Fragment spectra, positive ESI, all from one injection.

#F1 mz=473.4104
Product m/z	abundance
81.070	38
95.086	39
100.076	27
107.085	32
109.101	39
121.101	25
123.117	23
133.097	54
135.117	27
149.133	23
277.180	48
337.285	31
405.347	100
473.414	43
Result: The ion is C30H53N2O2+. Estimated probability 0.93. RT = 10.3 min.
Fragment ions: 81.070 C6H9+; 95.086 C7H11+; 100.076 C5H10NO+; 107.085 C8H11+; 109.101 C8H13+; 123.117 C9H15+; 135.117 C10H15+; 149.133 C11H17+; 337.285 C20H37N2O2+; 405.347 C25H45N2O2+; 473.414 C30H53N2O2+ (precursor)

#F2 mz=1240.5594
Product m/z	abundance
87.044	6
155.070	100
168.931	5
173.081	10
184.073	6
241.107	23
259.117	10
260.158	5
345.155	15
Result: Likely formula C56H86O29 ([M+NH4]+, ion C56H90NO29+). Likely class: Carboxylic acids and derivatives. Estimated probability 0.94. RT = 10.3 min.
Fragment ions: 87.044 C4H7O2+; 155.070 C8H11O3+; 173.081 C8H13O4+; 241.107 C12H17O5+; 259.117 C12H19O6+; 345.155 C16H25O8+
Candidates for C56H86O29 [M+NH4]+, with the chance of each: CC(O)CC(=O)OC(C)CC(=O)OC(C)CC(=O)OC(C)CC(=O)OC(C)CC(=O)OC(C)CC(=O)OC(C)CC(=O)OC(C)CC(=O)OC(C)CC(=O)OC(C)CC(=O)OC(C)CC(=O)OC(C)CC(=O)OC(C)CC(=O)OC(C)CC(=O)O (in silico): 0.21; none of these: 0.79

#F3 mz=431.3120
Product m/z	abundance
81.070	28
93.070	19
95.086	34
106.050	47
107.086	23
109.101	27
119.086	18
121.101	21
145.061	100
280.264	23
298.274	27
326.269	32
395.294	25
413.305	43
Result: Likely formula C22H42N2O6 ([M+H]+, ion C22H43N2O6+). Likely class: Carboxylic acids and derivatives. Estimated probability 0.97. RT = 10.3 min.
Fragment ions: 81.070 C6H9+; 93.070 C7H9+; 95.086 C7H11+; 106.050 C3H8NO3+; 107.086 C8H11+; 109.101 C8H13+; 119.086 C9H11+; 145.061 C5H9N2O3+; 280.264 C18H34NO+; 298.274 C18H36NO2+; 326.269 C19H36NO3+
Candidates for C22H42N2O6 [M+H]+, with the chance of each: N-3-hydroxy-13-methyl-hexadecanoyl glycyl-serine, CC(C)CCCCCCCCCCCC(O)CC(=O)NCC(=O)NC(CO)C(=O)O: 0.11; CCCCCCCCCCCCCCC(O)CC(=O)NCC(=O)NC(CO)C(=O)O (in silico): 0.08; none of these: 0.81

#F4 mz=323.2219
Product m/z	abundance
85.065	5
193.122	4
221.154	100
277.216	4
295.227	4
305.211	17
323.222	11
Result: The ion is C19H31O4+. Estimated probability 1.00. RT = 10.3 min.
Fragment ions: 85.065 C5H9O+; 193.122 C12H17O2+; 221.154 C14H21O2+; 277.216 C18H29O2+; 305.211 C19H29O3+; 323.222 C19H31O4+ (precursor)

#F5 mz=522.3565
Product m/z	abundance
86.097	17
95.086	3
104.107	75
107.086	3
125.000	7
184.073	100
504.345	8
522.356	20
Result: lysophosphatidylcholine; LPC 18:1; C26H52NO7P; [M+H]+. RT = 10.4 min.
Fragment ions: 86.097 C5H12N+; 104.107 C5H14NO+; 125.000 C2H6O4P+; 184.073 C5H15NO4P+; 504.345 C26H51NO6P+; 522.356 C26H53NO7P+ (precursor)

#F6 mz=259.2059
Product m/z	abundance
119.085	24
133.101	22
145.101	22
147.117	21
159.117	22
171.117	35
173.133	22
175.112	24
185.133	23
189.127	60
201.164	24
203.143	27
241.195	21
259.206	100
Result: The ion is C18H27O+. Estimated probability 1.00. RT = 10.4 min.
Fragment ions: 119.085 C9H11+; 147.117 C11H15+; 159.117 C12H15+; 171.117 C13H15+; 173.133 C13H17+; 175.112 C12H15O+; 185.133 C14H17+; 189.127 C13H17O+; 201.164 C15H21+; 203.143 C14H19O+; 241.195 C18H25+; 259.206 C18H27O+ (precursor)

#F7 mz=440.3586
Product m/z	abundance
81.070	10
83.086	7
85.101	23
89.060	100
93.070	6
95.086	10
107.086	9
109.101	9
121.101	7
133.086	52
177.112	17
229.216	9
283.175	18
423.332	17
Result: Likely formula C22H46O7 ([M+NH4]+, ion C22H50NO7+). Likely class: Organooxygen compounds. Estimated probability 0.94. RT = 10.4 min.
Fragment ions: 81.070 C6H9+; 83.086 C6H11+; 85.101 C6H13+; 89.060 C4H9O2+; 93.070 C7H9+; 95.086 C7H11+; 107.086 C8H11+; 109.101 C8H13+; 177.112 C8H17O4+; 229.216 C14H29O2+; 283.175 C12H27O7+; 423.332 C22H47O7+
Candidates for C22H46O7 [M+NH4]+, with the chance of each: CCCCCCCCCCOCCOCCOCCOCCOCCOCCO: 0.45; CC(C)CCCCCCCOCCOCCOCCOCCOCCOCCO: 0.06; none of these: 0.49

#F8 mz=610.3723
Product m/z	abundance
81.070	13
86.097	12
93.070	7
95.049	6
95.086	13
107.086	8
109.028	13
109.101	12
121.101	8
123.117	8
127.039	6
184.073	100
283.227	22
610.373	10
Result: The ion is C29H57NO10P+. Estimated probability 0.95. RT = 10.4 min.
Fragment ions: 81.070 C6H9+; 86.097 C5H12N+; 93.070 C7H9+; 95.049 C6H7O+; 95.086 C7H11+; 107.086 C8H11+; 109.028 C6H5O2+; 109.101 C8H13+; 123.117 C9H15+; 127.039 C6H7O3+; 184.073 C5H15NO4P+; 283.227 C17H31O3+; 610.373 C29H57NO10P+ (precursor)

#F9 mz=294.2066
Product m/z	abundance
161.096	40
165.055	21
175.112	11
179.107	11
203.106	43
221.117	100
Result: The ion is C17H28NO3+. Likely class: Benzene and substituted derivatives. Estimated probability 1.00. RT = 10.4 min.
Fragment ions: 161.096 C11H13O+; 165.055 C9H9O3+; 175.112 C12H15O+; 179.107 C11H15O2+; 221.117 C13H17O3+

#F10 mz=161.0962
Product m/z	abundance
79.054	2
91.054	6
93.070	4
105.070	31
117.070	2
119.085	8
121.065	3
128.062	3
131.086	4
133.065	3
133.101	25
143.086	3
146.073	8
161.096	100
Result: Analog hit: 4-Phenyl-3-buten-2-one | CC(=O)C=Cc1ccccc1 | [M+H]+ | delta +14.0157 | +CH2. So [M+H]+ of C11H12O. Suggests one more CH2 (methylated form or homolog). The formula is firmer than the structure. RT = 10.4 min.
Fragment ions: 79.054 C6H7+; 91.054 C7H7+; 93.070 C7H9+; 105.070 C8H9+; 117.070 C9H9+; 119.085 C9H11+; 121.065 C8H9O+; 131.086 C10H11+; 143.086 C11H11+; 146.073 C10H10O+•; 161.096 C11H13O+ (precursor)

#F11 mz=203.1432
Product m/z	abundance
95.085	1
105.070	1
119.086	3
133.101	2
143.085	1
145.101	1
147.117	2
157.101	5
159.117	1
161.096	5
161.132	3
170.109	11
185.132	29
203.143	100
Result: The ion is C14H19O+. Estimated probability 1.00. RT = 10.4 min.
Fragment ions: 105.070 C8H9+; 119.086 C9H11+; 143.085 C11H11+; 147.117 C11H15+; 157.101 C12H13+; 159.117 C12H15+; 161.096 C11H13O+; 161.132 C12H17+; 170.109 C13H14+•; 185.132 C14H17+; 203.143 C14H19O+ (precursor)

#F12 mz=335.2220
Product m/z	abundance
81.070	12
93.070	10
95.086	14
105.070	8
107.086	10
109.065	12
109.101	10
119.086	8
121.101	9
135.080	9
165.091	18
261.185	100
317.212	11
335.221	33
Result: The ion is C20H31O4+. Estimated probability 1.00. RT = 10.4 min.
Fragment ions: 81.070 C6H9+; 93.070 C7H9+; 95.086 C7H11+; 105.070 C8H9+; 107.086 C8H11+; 109.065 C7H9O+; 109.101 C8H13+; 119.086 C9H11+; 165.091 C10H13O2+; 261.185 C17H25O2+; 317.212 C20H29O3+; 335.221 C20H31O4+ (precursor)

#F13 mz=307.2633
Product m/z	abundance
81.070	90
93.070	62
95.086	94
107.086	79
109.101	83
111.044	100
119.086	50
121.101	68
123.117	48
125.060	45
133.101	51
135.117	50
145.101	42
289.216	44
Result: Likely formula C20H34O2 ([M+H]+, ion C20H35O2+). Estimated probability 0.83. RT = 10.4 min.
Fragment ions: 81.070 C6H9+; 93.070 C7H9+; 95.086 C7H11+; 107.086 C8H11+; 109.101 C8H13+; 111.044 C6H7O2+; 119.086 C9H11+; 123.117 C9H15+; 125.060 C7H9O2+; 135.117 C10H15+

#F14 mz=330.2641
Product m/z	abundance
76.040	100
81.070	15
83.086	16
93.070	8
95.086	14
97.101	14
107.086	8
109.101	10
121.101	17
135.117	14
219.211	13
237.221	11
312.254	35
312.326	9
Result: [M+H]+ of C18H35NO4. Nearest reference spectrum 3-hydroxyhexadecanoyl glycine, CCCCCCCCCCCCCC(O)CC(=O)NCC(=O)O; the fit is partial, so an isomer is as likely. Chain, branch and double-bond positions are not determined. RT = 10.5 min.
Fragment ions: 76.040 C2H6NO2+; 81.070 C6H9+; 83.086 C6H11+; 93.070 C7H9+; 95.086 C7H11+; 97.101 C7H13+; 107.086 C8H11+; 109.101 C8H13+; 135.117 C10H15+; 219.211 C16H27+; 237.221 C16H29O+; 312.254 C18H34NO3+

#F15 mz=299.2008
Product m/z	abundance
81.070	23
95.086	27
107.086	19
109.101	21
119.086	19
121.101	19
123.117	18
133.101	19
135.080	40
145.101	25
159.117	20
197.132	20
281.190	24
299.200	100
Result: The ion is C20H27O2+. Estimated probability 1.00. RT = 10.5 min.
Fragment ions: 81.070 C6H9+; 95.086 C7H11+; 107.086 C8H11+; 109.101 C8H13+; 119.086 C9H11+; 123.117 C9H15+; 159.117 C12H15+; 197.132 C15H17+; 281.190 C20H25O+; 299.200 C20H27O2+ (precursor)

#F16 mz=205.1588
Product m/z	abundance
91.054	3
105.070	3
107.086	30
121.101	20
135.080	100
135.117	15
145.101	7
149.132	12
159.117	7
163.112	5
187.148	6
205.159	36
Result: The ion is C14H21O+. Estimated probability 1.00. RT = 10.5 min.
Fragment ions: 107.086 C8H11+; 135.117 C10H15+; 149.132 C11H17+; 159.117 C12H15+; 163.112 C11H15O+; 187.148 C14H19+; 205.159 C14H21O+ (precursor)

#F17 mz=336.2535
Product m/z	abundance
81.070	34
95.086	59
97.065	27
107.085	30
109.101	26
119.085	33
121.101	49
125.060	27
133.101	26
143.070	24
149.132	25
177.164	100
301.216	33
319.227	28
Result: The ion is C20H34NO3+. Estimated probability 1.00. RT = 10.6 min.
Fragment ions: 81.070 C6H9+; 95.086 C7H11+; 97.065 C6H9O+; 107.085 C8H11+; 109.101 C8H13+; 119.085 C9H11+; 125.060 C7H9O2+; 143.070 C7H11O3+; 149.132 C11H17+; 177.164 C13H21+; 301.216 C20H29O2+; 319.227 C20H31O3+

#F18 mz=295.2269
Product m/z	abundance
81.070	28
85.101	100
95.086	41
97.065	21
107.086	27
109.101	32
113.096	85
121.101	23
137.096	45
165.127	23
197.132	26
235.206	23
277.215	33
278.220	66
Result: The ion is C18H31O3+. Estimated probability 1.00. RT = 10.6 min.
Fragment ions: 81.070 C6H9+; 85.101 C6H13+; 95.086 C7H11+; 97.065 C6H9O+; 107.086 C8H11+; 109.101 C8H13+; 113.096 C7H13O+; 137.096 C9H13O+; 165.127 C11H17O+; 197.132 C15H17+; 235.206 C16H27O+

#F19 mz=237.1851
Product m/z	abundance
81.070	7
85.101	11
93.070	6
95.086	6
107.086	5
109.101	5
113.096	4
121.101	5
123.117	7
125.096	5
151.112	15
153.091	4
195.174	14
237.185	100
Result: The ion is C15H25O2+. Estimated probability 0.99. RT = 10.6 min.
Fragment ions: 81.070 C6H9+; 85.101 C6H13+; 93.070 C7H9+; 95.086 C7H11+; 107.086 C8H11+; 109.101 C8H13+; 113.096 C7H13O+; 123.117 C9H15+; 125.096 C8H13O+; 151.112 C10H15O+; 153.091 C9H13O2+; 195.174 C13H23O+; 237.185 C15H25O2+ (precursor)

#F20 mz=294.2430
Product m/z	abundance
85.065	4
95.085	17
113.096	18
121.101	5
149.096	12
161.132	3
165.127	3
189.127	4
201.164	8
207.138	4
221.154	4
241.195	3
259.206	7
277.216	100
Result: Likely formula C18H28O2 ([M+NH4]+, ion C18H32NO2+). Estimated probability 0.98. RT = 10.6 min.
Fragment ions: 85.065 C5H9O+; 95.085 C7H11+; 113.096 C7H13O+; 149.096 C10H13O+; 201.164 C15H21+; 207.138 C13H19O2+; 221.154 C14H21O2+; 259.206 C18H27O+; 277.216 C18H29O2+

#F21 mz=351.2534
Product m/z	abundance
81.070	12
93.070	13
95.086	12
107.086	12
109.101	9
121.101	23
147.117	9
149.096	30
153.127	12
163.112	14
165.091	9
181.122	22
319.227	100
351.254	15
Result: Likely formula C21H34O4 ([M+H]+, ion C21H35O4+). Estimated probability 0.75. RT = 10.6 min.
Fragment ions: 81.070 C6H9+; 93.070 C7H9+; 95.086 C7H11+; 107.086 C8H11+; 109.101 C8H13+; 147.117 C11H15+; 149.096 C10H13O+; 153.127 C10H17O+; 163.112 C11H15O+; 165.091 C10H13O2+; 181.122 C11H17O2+; 319.227 C20H31O3+; 351.254 C21H35O4+ (precursor)

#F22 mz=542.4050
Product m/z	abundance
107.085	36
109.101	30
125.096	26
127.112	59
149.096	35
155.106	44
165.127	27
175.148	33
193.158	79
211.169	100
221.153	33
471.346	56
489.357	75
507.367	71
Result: Likely formula C30H52O7 ([M+NH4]+, ion C30H56NO7+). Likely class: Prenol lipids. Estimated probability 0.97. RT = 10.7 min.
Fragment ions: 107.085 C8H11+; 109.101 C8H13+; 125.096 C8H13O+; 127.112 C8H15O+; 149.096 C10H13O+; 155.106 C9H15O2+; 165.127 C11H17O+; 175.148 C13H19+; 193.158 C13H21O+; 211.169 C13H23O2+; 221.153 C14H21O2+; 471.346 C30H47O4+; 489.357 C30H49O5+; 507.367 C30H51O6+

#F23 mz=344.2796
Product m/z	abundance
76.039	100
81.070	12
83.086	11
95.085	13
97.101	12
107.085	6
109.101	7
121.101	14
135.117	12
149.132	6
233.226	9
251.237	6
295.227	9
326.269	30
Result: The ion is C19H38NO4+. Likely class: Carboxylic acids and derivatives. Estimated probability 1.00. RT = 10.7 min.
Fragment ions: 76.039 C2H6NO2+; 81.070 C6H9+; 83.086 C6H11+; 95.085 C7H11+; 97.101 C7H13+; 107.085 C8H11+; 109.101 C8H13+; 135.117 C10H15+; 149.132 C11H17+; 233.226 C17H29+; 251.237 C17H31O+; 295.227 C18H31O3+; 326.269 C19H36NO3+

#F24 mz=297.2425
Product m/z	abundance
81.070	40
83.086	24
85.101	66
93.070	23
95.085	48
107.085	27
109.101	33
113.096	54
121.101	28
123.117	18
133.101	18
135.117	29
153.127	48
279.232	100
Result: The ion is C18H33O3+. Likely class: Fatty Acyls. Estimated probability 1.00. RT = 10.7 min.
Fragment ions: 81.070 C6H9+; 83.086 C6H11+; 85.101 C6H13+; 93.070 C7H9+; 95.085 C7H11+; 107.085 C8H11+; 109.101 C8H13+; 113.096 C7H13O+; 123.117 C9H15+; 135.117 C10H15+; 153.127 C10H17O+; 279.232 C18H31O2+

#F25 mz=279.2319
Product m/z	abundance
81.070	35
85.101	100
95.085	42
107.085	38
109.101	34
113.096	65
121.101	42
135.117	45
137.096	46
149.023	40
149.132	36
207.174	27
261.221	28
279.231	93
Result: The ion is C18H31O2+. Estimated probability 1.00. RT = 10.7 min.
Fragment ions: 81.070 C6H9+; 85.101 C6H13+; 95.085 C7H11+; 107.085 C8H11+; 109.101 C8H13+; 113.096 C7H13O+; 135.117 C10H15+; 137.096 C9H13O+; 149.132 C11H17+; 207.174 C14H23O+; 261.221 C18H29O+; 279.231 C18H31O2+ (precursor)

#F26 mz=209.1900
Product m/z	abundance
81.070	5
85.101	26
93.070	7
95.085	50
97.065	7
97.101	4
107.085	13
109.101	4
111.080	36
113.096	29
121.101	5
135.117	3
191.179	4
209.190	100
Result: The ion is C14H25O+. Estimated probability 1.00. RT = 10.7 min.
Fragment ions: 81.070 C6H9+; 85.101 C6H13+; 93.070 C7H9+; 95.085 C7H11+; 97.065 C6H9O+; 97.101 C7H13+; 107.085 C8H11+; 109.101 C8H13+; 111.080 C7H11O+; 113.096 C7H13O+; 135.117 C10H15+; 191.179 C14H23+; 209.190 C14H25O+ (precursor)

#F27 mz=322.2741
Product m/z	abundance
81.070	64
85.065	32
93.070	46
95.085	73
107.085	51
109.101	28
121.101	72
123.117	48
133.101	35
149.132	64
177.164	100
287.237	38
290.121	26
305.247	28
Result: The ion is C20H36NO2+. Estimated probability 1.00. RT = 10.8 min.
Fragment ions: 81.070 C6H9+; 85.065 C5H9O+; 93.070 C7H9+; 95.085 C7H11+; 107.085 C8H11+; 109.101 C8H13+; 123.117 C9H15+; 149.132 C11H17+; 177.164 C13H21+; 287.237 C20H31O+; 305.247 C20H33O2+

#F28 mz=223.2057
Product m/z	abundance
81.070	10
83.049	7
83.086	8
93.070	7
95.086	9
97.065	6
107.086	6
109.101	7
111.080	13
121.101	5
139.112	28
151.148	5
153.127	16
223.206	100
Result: Likely formula C15H26O ([M+H]+, ion C15H27O+). Estimated probability 0.99. RT = 10.8 min.
Fragment ions: 81.070 C6H9+; 83.049 C5H7O+; 83.086 C6H11+; 93.070 C7H9+; 95.086 C7H11+; 97.065 C6H9O+; 107.086 C8H11+; 109.101 C8H13+; 111.080 C7H11O+; 139.112 C9H15O+; 151.148 C11H19+; 153.127 C10H17O+; 223.206 C15H27O+ (precursor)

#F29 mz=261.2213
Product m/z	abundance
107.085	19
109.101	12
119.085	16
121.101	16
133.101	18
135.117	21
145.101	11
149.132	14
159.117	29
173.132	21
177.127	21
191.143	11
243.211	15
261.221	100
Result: The ion is C18H29O+. Estimated probability 1.00. RT = 10.8 min.
Fragment ions: 107.085 C8H11+; 109.101 C8H13+; 119.085 C9H11+; 135.117 C10H15+; 149.132 C11H17+; 159.117 C12H15+; 173.132 C13H17+; 177.127 C12H17O+; 191.143 C13H19O+; 243.211 C18H27+; 261.221 C18H29O+ (precursor)

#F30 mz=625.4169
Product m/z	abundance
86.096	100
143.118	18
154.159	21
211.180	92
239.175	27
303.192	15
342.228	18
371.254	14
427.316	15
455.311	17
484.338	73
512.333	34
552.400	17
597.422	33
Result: Likely formula C32H56N4O8 ([M+H]+, ion C32H57N4O8+). Likely class: Peptidomimetics. Estimated probability 1.00. RT = 10.8 min.
Fragment ions: 86.096 C5H12N+; 143.118 C7H15N2O+; 154.159 C10H20N+; 211.180 C12H23N2O+; 239.175 C13H23N2O2+; 303.192 C14H27N2O5+; 342.228 C18H32NO5+; 371.254 C19H35N2O5+; 427.316 C23H43N2O5+; 455.311 C24H43N2O6+; 484.338 C25H46N3O6+; 512.333 C26H46N3O7+; 552.400 C30H54N3O6+; 597.422 C31H57N4O7+

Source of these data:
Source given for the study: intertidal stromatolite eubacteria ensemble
Mass spectrometer: Q Exactive
Study design: Dissolved organic matter in water from an intertidal stromatolite barrage pool was profiled at ten flagged sites over two days. The data pair with extracts of stromatolite substrate cores from the same site. Site S9 is marine water.
Material: pool water (dissolved organic matter)
Extract: methanol (100%)
Setting: stromatolite barrage pool
Site: S7
Method: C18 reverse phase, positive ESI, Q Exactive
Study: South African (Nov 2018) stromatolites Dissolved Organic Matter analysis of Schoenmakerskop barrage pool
